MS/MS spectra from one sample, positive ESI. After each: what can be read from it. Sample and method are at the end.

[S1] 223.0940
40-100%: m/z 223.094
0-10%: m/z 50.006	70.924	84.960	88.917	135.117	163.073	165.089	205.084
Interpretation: Ion formula C10H16NaO4+; adduct and structure open. Confidence 0.92.
Fragment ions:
223.094: C10H16NaO4+ precursor
205.084: C10H14NaO3+
165.089: C8H14NaO2+
163.073: C8H12NaO2+

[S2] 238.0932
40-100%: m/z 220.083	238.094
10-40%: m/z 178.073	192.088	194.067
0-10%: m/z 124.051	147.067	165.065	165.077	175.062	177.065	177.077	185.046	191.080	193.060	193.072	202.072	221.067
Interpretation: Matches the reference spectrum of Biopterin. Formula C9H11N5O3, ion [M+H]+, structure CC(O)C(O)c1cnc2[nH]c(N)nc(=O)c2n1.
Fragment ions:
238.094: C9H12N5O3+ precursor
221.067: C9H9N4O3+
220.083: C9H10N5O2+
202.072: C9H8N5O+
194.067: C7H8N5O2+
193.072: C8H9N4O2+
192.088: C8H10N5O+
185.046: C9H5N4O+
178.073: C7H8N5O+
177.065: C7H7N5O+•
175.062: C8H7N4O+
165.077: C7H9N4O+
147.067: C7H7N4+
124.051: C5H6N3O+

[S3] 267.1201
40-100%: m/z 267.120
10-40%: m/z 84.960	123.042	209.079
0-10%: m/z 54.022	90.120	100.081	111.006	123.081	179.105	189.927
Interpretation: Ion formula C12H20NaO5+; adduct and structure open. Confidence 0.94.
Fragment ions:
267.120: C12H20NaO5+ precursor
209.079: C9H14NaO4+
179.105: C9H16NaO2+
123.081: C8H11O+
123.042: C5H8NaO2+
111.006: C3H4NaO3+

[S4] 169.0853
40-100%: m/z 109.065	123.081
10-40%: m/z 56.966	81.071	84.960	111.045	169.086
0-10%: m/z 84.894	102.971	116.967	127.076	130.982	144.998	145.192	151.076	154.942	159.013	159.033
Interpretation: Ion C9H13O3+, likely [M+H]+ of C9H12O3; structure open. Confidence 0.90.
Ranked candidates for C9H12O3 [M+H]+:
3-methyl-2-(3-oxobutyl)-2H-furan-5-one, CC(=O)CCC1OC(=O)C=C1C, p=0.18
3,5-dimethyl-5-(2-oxopropyl)furan-2-one, CC(=O)CC1(C)C=C(C)C(=O)O1, p=0.14
CC(=O)CCC1=C(C)COC1=O (in silico), p=0.07
CC(=O)CC1OC(=O)C(C)=C1C (in silico), p=0.03
not listed, p=0.58
Fragment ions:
169.086: C9H13O3+ precursor
151.076: C9H11O2+
127.076: C7H11O2+
123.081: C8H11O+
111.045: C6H7O2+
109.065: C7H9O+
81.071: C6H9+

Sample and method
MS platform: Q Exactive
Preparation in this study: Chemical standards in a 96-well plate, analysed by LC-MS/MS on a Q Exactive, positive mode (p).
Run type: standard
Method: Q Exactive, positive mode, LC-MS/MS
Dataset: MSMS-Chooser - GNPS00006
Accession: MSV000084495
